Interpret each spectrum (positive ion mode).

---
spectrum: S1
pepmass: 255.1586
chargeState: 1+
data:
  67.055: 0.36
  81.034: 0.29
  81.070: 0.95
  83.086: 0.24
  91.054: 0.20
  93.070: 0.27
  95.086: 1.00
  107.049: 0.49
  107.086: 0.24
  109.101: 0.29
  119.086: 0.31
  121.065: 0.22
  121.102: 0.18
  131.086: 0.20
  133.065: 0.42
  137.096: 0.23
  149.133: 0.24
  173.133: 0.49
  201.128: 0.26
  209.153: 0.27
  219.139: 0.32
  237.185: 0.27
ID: Ion formula C14H23O4+; adduct and structure open. tR 9.2 min.
Peaks: m/z 219.139 C14H19O2+ (loss of 2 H2O); m/z 209.153 C13H21O2+ (loss of CH2O2); m/z 201.128 C14H17O+ (loss of 3 H2O); m/z 173.133 C13H17+ (loss of CH6O4); m/z 149.133 C11H17+ (loss of C3H6O4); m/z 137.096 C9H13O+ (loss of C5H10O3); m/z 133.065 C9H9O+ (loss of C5H14O3); m/z 131.086 C10H11+ (loss of C4H12O4); m/z 121.065 C8H9O+ (loss of C6H14O3); m/z 119.086 C9H11+ (loss of C5H12O4); m/z 109.101 C8H13+ (loss of C6H10O4); m/z 107.086 C8H11+ (loss of C6H12O4); m/z 107.049 C7H7O+ (loss of C7H16O3); m/z 95.086 C7H11+ (loss of C7H12O4); m/z 93.070 C7H9+ (loss of C7H14O4); m/z 91.054 C7H7+ (loss of C7H16O4); m/z 83.086 C6H11+ (loss of C8H12O4); m/z 81.070 C6H9+ (loss of C8H14O4); m/z 81.034 C5H5O+ (loss of C9H18O3); m/z 67.055 C5H7+ (loss of C9H16O4)

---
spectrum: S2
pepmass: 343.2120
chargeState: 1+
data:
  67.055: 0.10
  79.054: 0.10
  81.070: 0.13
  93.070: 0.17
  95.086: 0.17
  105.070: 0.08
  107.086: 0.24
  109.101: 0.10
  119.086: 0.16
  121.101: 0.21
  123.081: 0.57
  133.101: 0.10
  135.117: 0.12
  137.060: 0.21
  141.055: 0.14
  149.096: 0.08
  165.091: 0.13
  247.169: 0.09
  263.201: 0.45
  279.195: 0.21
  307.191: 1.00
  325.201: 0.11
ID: Ion formula C18H31O6+; adduct and structure open. tR 9.2 min.
Peaks: m/z 325.201 C18H29O5+ (loss of H2O); m/z 307.191 C18H27O4+ (loss of 2 H2O); m/z 279.195 C17H27O3+ (loss of CH2O2 + H2O); m/z 263.201 C17H27O2+ (loss of CH4O4); m/z 247.169 C16H23O2+ (loss of C2H8O4); m/z 165.091 C10H13O2+ (loss of C8H18O4); m/z 149.096 C10H13O+ (loss of C8H18O5); m/z 141.055 C7H9O3+; m/z 137.060 C8H9O2+; m/z 123.081 C8H11O+; m/z 119.086 C9H11+; m/z 109.101 C8H13+; m/z 107.086 C8H11+; m/z 105.070 C8H9+; m/z 95.086 C7H11+; m/z 93.070 C7H9+; m/z 81.070 C6H9+; m/z 79.054 C6H7+; m/z 67.055 C5H7+

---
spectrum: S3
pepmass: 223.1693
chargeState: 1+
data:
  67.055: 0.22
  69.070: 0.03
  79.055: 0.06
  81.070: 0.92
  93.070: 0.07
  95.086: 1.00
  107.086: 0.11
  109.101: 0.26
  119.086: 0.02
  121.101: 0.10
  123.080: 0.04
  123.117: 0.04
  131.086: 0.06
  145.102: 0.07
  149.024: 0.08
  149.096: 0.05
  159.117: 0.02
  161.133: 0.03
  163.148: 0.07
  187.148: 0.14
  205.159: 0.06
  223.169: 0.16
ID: Ion formula C14H23O2+; adduct and structure open. tR 9.3 min.
Peaks: m/z 223.169 precursor; m/z 205.159 C14H21O+ (loss of H2O); m/z 187.148 C14H19+ (loss of 2 H2O); m/z 163.148 C12H19+ (loss of C2H4O2); m/z 149.096 C10H13O+ (loss of C4H10O); m/z 145.102 C11H13+ (loss of C3H10O2); m/z 109.101 C8H13+ (loss of C6H10O2); m/z 107.086 C8H11+ (loss of C6H12O2); m/z 95.086 C7H11+ (loss of C7H12O2); m/z 93.070 C7H9+ (loss of C7H14O2); m/z 81.070 C6H9+ (loss of C8H14O2); m/z 79.055 C6H7+ (loss of C8H16O2); m/z 67.055 C5H7+ (loss of C9H16O2)

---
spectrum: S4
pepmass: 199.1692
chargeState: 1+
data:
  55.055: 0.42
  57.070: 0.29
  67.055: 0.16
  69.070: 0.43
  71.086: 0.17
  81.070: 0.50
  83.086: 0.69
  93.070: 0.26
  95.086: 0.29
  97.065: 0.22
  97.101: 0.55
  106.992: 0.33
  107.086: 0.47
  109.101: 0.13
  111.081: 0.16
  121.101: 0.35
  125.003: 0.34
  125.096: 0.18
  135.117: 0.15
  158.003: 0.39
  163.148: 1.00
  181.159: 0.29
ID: Ion formula C12H23O2+; adduct and structure open. tR 9.3 min.
Peaks: m/z 181.159 C12H21O+ (loss of H2O); m/z 163.148 C12H19+ (loss of 2 H2O); m/z 125.096 C8H13O+ (loss of C4H10O); m/z 111.081 C7H11O+ (loss of C5H12O); m/z 109.101 C8H13+ (loss of C4H10O2); m/z 107.086 C8H11+ (loss of C4H12O2); m/z 97.101 C7H13+ (loss of C5H10O2); m/z 97.065 C6H9O+ (loss of C6H14O); m/z 95.086 C7H11+ (loss of C5H12O2); m/z 93.070 C7H9+ (loss of C5H14O2); m/z 83.086 C6H11+ (loss of C6H12O2); m/z 81.070 C6H9+ (loss of C6H14O2); m/z 71.086 C5H11+ (loss of C7H12O2); m/z 69.070 C5H9+ (loss of C7H14O2); m/z 67.055 C5H7+ (loss of C7H16O2); m/z 57.070 C4H9+ (loss of C8H14O2); m/z 55.055 C4H7+ (loss of C8H16O2)
Candidates, with the chance of each: 5-Dodecanolide, CCCCCCCC1CCCC(=O)O1 as [M+H]+: 9%; 3-hydroxylauric acid, CCCCCCCCCC(O)CC(=O)O as [M+H-H2O]+: 6%; 12-Hydroxy lauric acid, O=C(O)CCCCCCCCCCCO as [M+H-H2O]+: 4%; none of these: 81%

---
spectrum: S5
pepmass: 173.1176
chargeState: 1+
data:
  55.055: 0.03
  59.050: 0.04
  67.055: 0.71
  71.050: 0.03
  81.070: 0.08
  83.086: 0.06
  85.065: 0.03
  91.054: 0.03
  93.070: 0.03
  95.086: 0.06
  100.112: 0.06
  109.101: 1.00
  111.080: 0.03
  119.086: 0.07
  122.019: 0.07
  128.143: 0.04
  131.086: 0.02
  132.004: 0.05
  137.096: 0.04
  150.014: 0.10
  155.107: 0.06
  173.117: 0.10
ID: Ion formula C9H17O3+; adduct and structure open. tR 9.4 min.
Peaks: m/z 173.117 precursor; m/z 155.107 C9H15O2+ (loss of H2O); m/z 137.096 C9H13O+ (loss of 2 H2O); m/z 119.086 C9H11+ (loss of 3 H2O); m/z 109.101 C8H13+ (loss of CH2O2 + H2O); m/z 95.086 C7H11+ (loss of C2H6O3); m/z 83.086 C6H11+ (loss of C3H6O3); m/z 81.070 C6H9+ (loss of C3H8O3); m/z 67.055 C5H7+ (loss of C4H10O3); m/z 59.050 C3H7O+ (loss of C6H10O2)

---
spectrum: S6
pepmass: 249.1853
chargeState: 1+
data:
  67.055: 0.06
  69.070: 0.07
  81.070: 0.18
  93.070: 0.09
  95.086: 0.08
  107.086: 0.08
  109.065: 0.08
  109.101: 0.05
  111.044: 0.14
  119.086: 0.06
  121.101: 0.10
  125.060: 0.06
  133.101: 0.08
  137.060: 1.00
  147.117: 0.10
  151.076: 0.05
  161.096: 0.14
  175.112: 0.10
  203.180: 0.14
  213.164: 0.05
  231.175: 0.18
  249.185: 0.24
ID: Ion formula C16H25O2+; adduct and structure open. tR 9.4 min.
Peaks: m/z 249.185 precursor; m/z 231.175 C16H23O+ (loss of H2O); m/z 213.164 C16H21+ (loss of 2 H2O); m/z 203.180 C15H23+ (loss of CH2O2); m/z 175.112 C12H15O+ (loss of C4H10O); m/z 161.096 C11H13O+ (loss of C5H12O); m/z 151.076 C9H11O2+ (loss of C7H14); m/z 147.117 C11H15+ (loss of C5H10O2); m/z 137.060 C8H9O2+ (loss of C8H16); m/z 125.060 C7H9O2+ (loss of C9H16); m/z 119.086 C9H11+ (loss of C7H14O2); m/z 111.044 C6H7O2+ (loss of C10H18); m/z 109.101 C8H13+ (loss of C8H12O2); m/z 109.065 C7H9O+ (loss of C9H16O); m/z 107.086 C8H11+ (loss of C8H14O2); m/z 95.086 C7H11+ (loss of C9H14O2); m/z 93.070 C7H9+ (loss of C9H16O2); m/z 81.070 C6H9+ (loss of C10H16O2); m/z 69.070 C5H9+ (loss of C11H16O2); m/z 67.055 C5H7+ (loss of C11H18O2)

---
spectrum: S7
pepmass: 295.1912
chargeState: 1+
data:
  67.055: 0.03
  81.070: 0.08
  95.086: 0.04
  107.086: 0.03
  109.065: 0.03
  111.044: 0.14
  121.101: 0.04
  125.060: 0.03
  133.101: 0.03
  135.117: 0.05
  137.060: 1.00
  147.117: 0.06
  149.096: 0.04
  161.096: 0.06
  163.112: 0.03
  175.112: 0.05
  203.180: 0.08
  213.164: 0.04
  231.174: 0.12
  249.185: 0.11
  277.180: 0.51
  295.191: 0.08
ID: Ion formula C17H27O4+; adduct and structure open. tR 9.5 min.
Peaks: m/z 295.191 precursor; m/z 277.180 C17H25O3+ (loss of H2O); m/z 249.185 C16H25O2+ (loss of CH2O2); m/z 231.174 C16H23O+ (loss of CH2O2 + H2O); m/z 203.180 C15H23+ (loss of C2H4O4); m/z 175.112 C12H15O+ (loss of C5H12O3); m/z 161.096 C11H13O+ (loss of C6H14O3); m/z 147.117 C11H15+ (loss of C6H12O4); m/z 137.060 C8H9O2+ (loss of C9H18O2); m/z 111.044 C6H7O2+ (loss of C11H20O2); m/z 95.086 C7H11+; m/z 81.070 C6H9+

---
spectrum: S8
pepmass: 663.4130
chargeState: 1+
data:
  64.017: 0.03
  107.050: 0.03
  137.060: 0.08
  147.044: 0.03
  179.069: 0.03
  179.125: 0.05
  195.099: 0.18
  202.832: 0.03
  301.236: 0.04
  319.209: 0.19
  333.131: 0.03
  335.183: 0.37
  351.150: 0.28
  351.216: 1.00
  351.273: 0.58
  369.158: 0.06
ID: No confident match or formula. tR 9.5 min.

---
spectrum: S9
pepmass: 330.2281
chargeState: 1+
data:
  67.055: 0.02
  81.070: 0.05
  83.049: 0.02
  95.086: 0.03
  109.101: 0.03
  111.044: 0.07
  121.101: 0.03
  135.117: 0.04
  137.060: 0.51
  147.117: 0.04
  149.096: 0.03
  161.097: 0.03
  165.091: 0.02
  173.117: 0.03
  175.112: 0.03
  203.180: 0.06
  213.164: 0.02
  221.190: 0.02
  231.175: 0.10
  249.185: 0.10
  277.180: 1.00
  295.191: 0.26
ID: Ion formula C17H32NO5+; adduct and structure open. tR 9.5 min.
Peaks: m/z 295.191 C17H27O4+ (loss of H2O + NH3); m/z 277.180 C17H25O3+ (loss of 2 H2O + NH3); m/z 249.185 C16H25O2+ (loss of CH7NO3); m/z 231.175 C16H23O+ (loss of CH9NO4); m/z 203.180 C15H23+ (loss of C2H9NO5); m/z 137.060 C8H9O2+ (loss of C9H23NO3); m/z 111.044 C6H7O2+; m/z 81.070 C6H9+

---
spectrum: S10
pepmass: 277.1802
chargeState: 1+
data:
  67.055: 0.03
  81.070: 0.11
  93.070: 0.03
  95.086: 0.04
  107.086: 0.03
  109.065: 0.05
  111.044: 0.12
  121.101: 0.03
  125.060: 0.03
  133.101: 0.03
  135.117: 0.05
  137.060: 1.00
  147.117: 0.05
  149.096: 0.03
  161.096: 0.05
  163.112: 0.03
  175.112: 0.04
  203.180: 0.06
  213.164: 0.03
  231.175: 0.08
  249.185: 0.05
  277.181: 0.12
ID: Ion formula C17H25O3+; adduct and structure open. tR 9.5 min.
Peaks: m/z 277.181 precursor; m/z 249.185 C16H25O2+ (loss of CO); m/z 231.175 C16H23O+ (loss of CH2O2); m/z 203.180 C15H23+ (loss of C2H2O3); m/z 175.112 C12H15O+ (loss of C5H10O2); m/z 161.096 C11H13O+ (loss of C6H12O2); m/z 147.117 C11H15+ (loss of C6H10O3); m/z 137.060 C8H9O2+ (loss of C9H16O); m/z 111.044 C6H7O2+ (loss of C11H18O); m/z 109.065 C7H9O+ (loss of C10H16O2); m/z 95.086 C7H11+ (loss of C10H14O3); m/z 81.070 C6H9+ (loss of C11H16O3)

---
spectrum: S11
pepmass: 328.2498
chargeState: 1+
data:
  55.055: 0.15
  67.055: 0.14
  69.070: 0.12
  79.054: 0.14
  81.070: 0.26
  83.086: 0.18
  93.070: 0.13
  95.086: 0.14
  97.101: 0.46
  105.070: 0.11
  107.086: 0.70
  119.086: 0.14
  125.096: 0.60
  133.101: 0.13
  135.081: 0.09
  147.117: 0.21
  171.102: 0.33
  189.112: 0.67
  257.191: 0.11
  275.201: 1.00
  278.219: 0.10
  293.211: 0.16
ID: Ion C18H34NO4+, likely [M+NH4]+ of C18H30O4; structure open. tR 9.5 min.
Peaks: m/z 293.211 C18H29O3+ (loss of H2O + NH3); m/z 275.201 C18H27O2+ (loss of 2 H2O + NH3); m/z 257.191 C18H25O+ (loss of H9NO3); m/z 189.112 C9H17O4+ (loss of C9H17N); m/z 171.102 C9H15O3+ (loss of C9H19NO); m/z 147.117 C11H15+ (loss of C7H19NO4); m/z 135.081 C9H11O+ (loss of C9H23NO3); m/z 125.096 C8H13O+; m/z 119.086 C9H11+; m/z 107.086 C8H11+; m/z 105.070 C8H9+; m/z 97.101 C7H13+; m/z 95.086 C7H11+; m/z 93.070 C7H9+; m/z 83.086 C6H11+; m/z 81.070 C6H9+; m/z 79.054 C6H7+; m/z 69.070 C5H9+; m/z 67.055 C5H7+; m/z 55.055 C4H7+

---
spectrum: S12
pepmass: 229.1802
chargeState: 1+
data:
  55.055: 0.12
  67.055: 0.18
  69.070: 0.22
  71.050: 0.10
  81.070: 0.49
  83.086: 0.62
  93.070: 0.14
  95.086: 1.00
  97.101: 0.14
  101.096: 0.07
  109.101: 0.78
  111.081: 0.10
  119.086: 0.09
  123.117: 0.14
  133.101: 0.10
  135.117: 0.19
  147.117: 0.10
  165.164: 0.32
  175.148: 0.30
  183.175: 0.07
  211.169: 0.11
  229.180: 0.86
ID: Ion formula C13H25O3+; adduct and structure open. Likely class: Fatty Acyls. tR 9.6 min.
Peaks: m/z 229.180 precursor; m/z 211.169 C13H23O2+ (loss of H2O); m/z 183.175 C12H23O+ (loss of CH2O2); m/z 175.148 C13H19+ (loss of 3 H2O); m/z 165.164 C12H21+ (loss of CH2O2 + H2O); m/z 147.117 C11H15+ (loss of C2H10O3); m/z 123.117 C9H15+ (loss of C4H10O3); m/z 119.086 C9H11+ (loss of C4H14O3); m/z 111.081 C7H11O+ (loss of C6H14O2); m/z 109.101 C8H13+ (loss of C5H12O3); m/z 101.096 C6H13O+ (loss of C7H12O2); m/z 97.101 C7H13+ (loss of C6H12O3); m/z 95.086 C7H11+ (loss of C6H14O3); m/z 93.070 C7H9+ (loss of C6H16O3); m/z 83.086 C6H11+ (loss of C7H14O3); m/z 81.070 C6H9+ (loss of C7H16O3); m/z 71.050 C4H7O+ (loss of C9H18O2); m/z 69.070 C5H9+ (loss of C8H16O3); m/z 67.055 C5H7+ (loss of C8H18O3); m/z 55.055 C4H7+ (loss of C9H18O3)

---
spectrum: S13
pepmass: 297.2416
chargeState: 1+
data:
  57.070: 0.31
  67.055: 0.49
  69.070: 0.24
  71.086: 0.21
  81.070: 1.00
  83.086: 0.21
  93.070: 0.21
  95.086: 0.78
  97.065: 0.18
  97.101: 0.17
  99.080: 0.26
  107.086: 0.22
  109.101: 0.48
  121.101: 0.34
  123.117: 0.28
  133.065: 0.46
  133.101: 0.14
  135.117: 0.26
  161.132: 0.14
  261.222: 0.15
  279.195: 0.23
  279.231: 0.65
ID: Ion formula C18H33O3+; adduct and structure open. tR 9.6 min.
Peaks: m/z 279.231 C18H31O2+ (loss of H2O); m/z 261.222 C18H29O+ (loss of 2 H2O); m/z 161.132 C12H17+ (loss of C6H16O3); m/z 133.065 C9H9O+ (loss of C9H24O2); m/z 123.117 C9H15+ (loss of C9H18O3); m/z 109.101 C8H13+ (loss of C10H20O3); m/z 107.086 C8H11+ (loss of C10H22O3); m/z 99.080 C6H11O+ (loss of C12H22O2); m/z 97.101 C7H13+; m/z 97.065 C6H9O+; m/z 95.086 C7H11+; m/z 93.070 C7H9+; m/z 83.086 C6H11+; m/z 81.070 C6H9+; m/z 71.086 C5H11+; m/z 69.070 C5H9+; m/z 67.055 C5H7+; m/z 57.070 C4H9+

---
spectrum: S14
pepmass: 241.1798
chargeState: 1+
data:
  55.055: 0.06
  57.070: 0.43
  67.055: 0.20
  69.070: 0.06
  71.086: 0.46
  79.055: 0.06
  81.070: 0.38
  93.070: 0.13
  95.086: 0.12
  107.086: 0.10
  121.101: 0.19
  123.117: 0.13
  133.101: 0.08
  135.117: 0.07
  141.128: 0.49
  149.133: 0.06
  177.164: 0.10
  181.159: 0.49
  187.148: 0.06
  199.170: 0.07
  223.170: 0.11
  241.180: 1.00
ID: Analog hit: 8-hydroxy-8-(3-octyloxiran-2-yl)octanoic acid | CCCCCCCCC1OC1C(O)CCCCCCC(=O)O | [M+H-H2O]+ | delta -56.0626 | -C4H8. Ion formula C14H25O3+. The scaffold is a hypothesis. tR 9.6 min.
Peaks: m/z 241.180 precursor; m/z 223.170 C14H23O2+ (loss of H2O); m/z 187.148 C14H19+ (loss of 3 H2O); m/z 177.164 C13H21+ (loss of CH2O2 + H2O); m/z 149.133 C11H17+ (loss of C3H8O3); m/z 141.128 C9H17O+ (loss of C5H8O2); m/z 123.117 C9H15+ (loss of C5H10O3); m/z 107.086 C8H11+ (loss of C6H14O3); m/z 95.086 C7H11+ (loss of C7H14O3); m/z 93.070 C7H9+ (loss of C7H16O3); m/z 81.070 C6H9+ (loss of C8H16O3); m/z 79.055 C6H7+ (loss of C8H18O3); m/z 71.086 C5H11+ (loss of C9H14O3); m/z 69.070 C5H9+ (loss of C9H16O3); m/z 67.055 C5H7+ (loss of C9H18O3); m/z 57.070 C4H9+ (loss of C10H16O3); m/z 55.055 C4H7+ (loss of C10H18O3)

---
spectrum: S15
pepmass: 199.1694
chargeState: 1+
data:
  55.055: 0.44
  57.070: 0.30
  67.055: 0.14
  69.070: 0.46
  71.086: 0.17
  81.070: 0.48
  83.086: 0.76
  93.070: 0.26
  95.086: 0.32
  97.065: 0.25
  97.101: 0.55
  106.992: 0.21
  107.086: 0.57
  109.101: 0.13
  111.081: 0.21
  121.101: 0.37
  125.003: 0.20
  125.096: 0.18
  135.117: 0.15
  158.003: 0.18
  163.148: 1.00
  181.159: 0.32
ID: Ion formula C12H23O2+; adduct and structure open. tR 9.7 min.
Peaks: m/z 181.159 C12H21O+ (loss of H2O); m/z 163.148 C12H19+ (loss of 2 H2O); m/z 125.096 C8H13O+ (loss of C4H10O); m/z 111.081 C7H11O+ (loss of C5H12O); m/z 109.101 C8H13+ (loss of C4H10O2); m/z 107.086 C8H11+ (loss of C4H12O2); m/z 97.101 C7H13+ (loss of C5H10O2); m/z 97.065 C6H9O+ (loss of C6H14O); m/z 95.086 C7H11+ (loss of C5H12O2); m/z 93.070 C7H9+ (loss of C5H14O2); m/z 83.086 C6H11+ (loss of C6H12O2); m/z 81.070 C6H9+ (loss of C6H14O2); m/z 71.086 C5H11+ (loss of C7H12O2); m/z 69.070 C5H9+ (loss of C7H14O2); m/z 67.055 C5H7+ (loss of C7H16O2); m/z 57.070 C4H9+ (loss of C8H14O2); m/z 55.055 C4H7+ (loss of C8H16O2)

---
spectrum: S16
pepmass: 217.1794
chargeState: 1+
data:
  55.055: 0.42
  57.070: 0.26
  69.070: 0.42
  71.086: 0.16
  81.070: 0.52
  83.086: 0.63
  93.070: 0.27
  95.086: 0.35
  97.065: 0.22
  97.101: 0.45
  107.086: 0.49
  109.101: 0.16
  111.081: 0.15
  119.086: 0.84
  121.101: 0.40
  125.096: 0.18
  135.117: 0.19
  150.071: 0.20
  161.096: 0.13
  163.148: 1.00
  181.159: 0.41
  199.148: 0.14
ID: Ion C12H25O3+, likely [M+H]+ of C12H24O3; structure open. tR 9.7 min.
Peaks: m/z 181.159 C12H21O+ (loss of 2 H2O); m/z 163.148 C12H19+ (loss of 3 H2O); m/z 119.086 C9H11+ (loss of C3H14O3); m/z 111.081 C7H11O+ (loss of C5H14O2); m/z 109.101 C8H13+ (loss of C4H12O3); m/z 107.086 C8H11+ (loss of C4H14O3); m/z 97.101 C7H13+ (loss of C5H12O3); m/z 97.065 C6H9O+ (loss of C6H16O2); m/z 95.086 C7H11+ (loss of C5H14O3); m/z 93.070 C7H9+ (loss of C5H16O3); m/z 83.086 C6H11+ (loss of C6H14O3); m/z 81.070 C6H9+ (loss of C6H16O3); m/z 71.086 C5H11+ (loss of C7H14O3); m/z 69.070 C5H9+ (loss of C7H16O3); m/z 57.070 C4H9+ (loss of C8H16O3); m/z 55.055 C4H7+ (loss of C8H18O3)

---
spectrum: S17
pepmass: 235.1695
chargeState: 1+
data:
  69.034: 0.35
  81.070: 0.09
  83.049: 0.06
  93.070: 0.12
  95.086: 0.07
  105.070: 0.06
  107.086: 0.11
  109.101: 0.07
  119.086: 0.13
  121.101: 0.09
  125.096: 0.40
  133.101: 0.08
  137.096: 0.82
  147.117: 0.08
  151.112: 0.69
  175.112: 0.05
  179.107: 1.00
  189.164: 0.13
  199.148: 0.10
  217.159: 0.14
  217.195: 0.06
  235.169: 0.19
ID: Ion formula C15H23O2+; adduct and structure open. tR 9.8 min.
Peaks: m/z 235.169 precursor; m/z 217.159 C15H21O+ (loss of H2O); m/z 199.148 C15H19+ (loss of 2 H2O); m/z 189.164 C14H21+ (loss of CH2O2); m/z 179.107 C11H15O2+ (loss of C4H8); m/z 175.112 C12H15O+ (loss of C3H8O); m/z 151.112 C10H15O+ (loss of C5H8O); m/z 147.117 C11H15+ (loss of C4H8O2); m/z 137.096 C9H13O+ (loss of C6H10O); m/z 125.096 C8H13O+ (loss of C7H10O); m/z 119.086 C9H11+ (loss of C6H12O2); m/z 109.101 C8H13+ (loss of C7H10O2); m/z 107.086 C8H11+ (loss of C7H12O2); m/z 105.070 C8H9+ (loss of C7H14O2); m/z 95.086 C7H11+ (loss of C8H12O2); m/z 93.070 C7H9+ (loss of C8H14O2); m/z 83.049 C5H7O+ (loss of C10H16O); m/z 81.070 C6H9+ (loss of C9H14O2); m/z 69.034 C4H5O+ (loss of C11H18O)

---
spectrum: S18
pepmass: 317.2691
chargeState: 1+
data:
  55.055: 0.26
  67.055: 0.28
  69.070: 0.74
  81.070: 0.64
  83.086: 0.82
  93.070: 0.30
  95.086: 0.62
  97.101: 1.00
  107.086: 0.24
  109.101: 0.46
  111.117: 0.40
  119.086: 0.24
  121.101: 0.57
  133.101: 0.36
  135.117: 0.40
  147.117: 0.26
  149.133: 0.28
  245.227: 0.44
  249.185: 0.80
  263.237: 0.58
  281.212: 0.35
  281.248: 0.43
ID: Ion C18H37O4+, likely [M+H]+ of C18H36O4; structure open. Likely class: Fatty Acyls. tR 9.8 min.
Peaks: m/z 281.248 C18H33O2+ (loss of 2 H2O); m/z 263.237 C18H31O+ (loss of 3 H2O); m/z 245.227 C18H29+ (loss of H8O4); m/z 149.133 C11H17+ (loss of C7H20O4); m/z 147.117 C11H15+ (loss of C7H22O4); m/z 119.086 C9H11+ (loss of C9H26O4); m/z 111.117 C8H15+; m/z 109.101 C8H13+; m/z 107.086 C8H11+; m/z 97.101 C7H13+; m/z 95.086 C7H11+; m/z 93.070 C7H9+; m/z 83.086 C6H11+; m/z 81.070 C6H9+; m/z 69.070 C5H9+; m/z 67.055 C5H7+; m/z 55.055 C4H7+

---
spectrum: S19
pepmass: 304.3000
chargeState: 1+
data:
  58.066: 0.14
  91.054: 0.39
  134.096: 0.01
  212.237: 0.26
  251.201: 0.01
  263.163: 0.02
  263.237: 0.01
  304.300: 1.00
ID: [M]+ of C21H38N: Benzododecinium, CCCCCCCCCCCC[N+](C)(C)Cc1ccccc1, or an isomer much like it. tR 9.8 min.
Peaks: m/z 304.300 precursor; m/z 212.237 C14H30N+ (loss of C7H8); m/z 91.054 C7H7+; m/z 58.066 C3H8N+
Candidates for C21H38N [M]+, with the chance of each: Benzododecinium, CCCCCCCCCCCC[N+](C)(C)Cc1ccccc1: 97%; none of these: 3%

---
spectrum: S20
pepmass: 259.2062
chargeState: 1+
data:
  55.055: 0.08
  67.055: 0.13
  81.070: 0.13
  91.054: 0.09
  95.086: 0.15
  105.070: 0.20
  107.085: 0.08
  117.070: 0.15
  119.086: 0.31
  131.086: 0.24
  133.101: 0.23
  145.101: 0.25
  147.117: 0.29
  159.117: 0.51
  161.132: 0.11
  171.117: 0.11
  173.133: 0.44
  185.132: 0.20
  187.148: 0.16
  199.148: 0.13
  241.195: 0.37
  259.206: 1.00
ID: Ion formula C18H27O+; adduct and structure open. tR 9.9 min.
Peaks: m/z 259.206 precursor; m/z 241.195 C18H25+ (loss of H2O); m/z 199.148 C15H19+ (loss of C3H8O); m/z 187.148 C14H19+ (loss of C4H8O); m/z 185.132 C14H17+ (loss of C4H10O); m/z 173.133 C13H17+ (loss of C5H10O); m/z 171.117 C13H15+ (loss of C5H12O); m/z 161.132 C12H17+ (loss of C6H10O); m/z 159.117 C12H15+ (loss of C6H12O); m/z 147.117 C11H15+ (loss of C7H12O); m/z 145.101 C11H13+ (loss of C7H14O); m/z 131.086 C10H11+ (loss of C8H16O); m/z 119.086 C9H11+ (loss of C9H16O); m/z 117.070 C9H9+ (loss of C9H18O); m/z 107.085 C8H11+ (loss of C10H16O); m/z 105.070 C8H9+ (loss of C10H18O); m/z 95.086 C7H11+ (loss of C11H16O); m/z 91.054 C7H7+ (loss of C11H20O); m/z 81.070 C6H9+ (loss of C12H18O); m/z 67.055 C5H7+ (loss of C13H20O); m/z 55.055 C4H7+

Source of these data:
MS platform: Q Exactive
Method: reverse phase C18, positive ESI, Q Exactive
Extract: methanol-water 1:1
Material: Pickles
Project: Burger ingredients common human diet
Tags: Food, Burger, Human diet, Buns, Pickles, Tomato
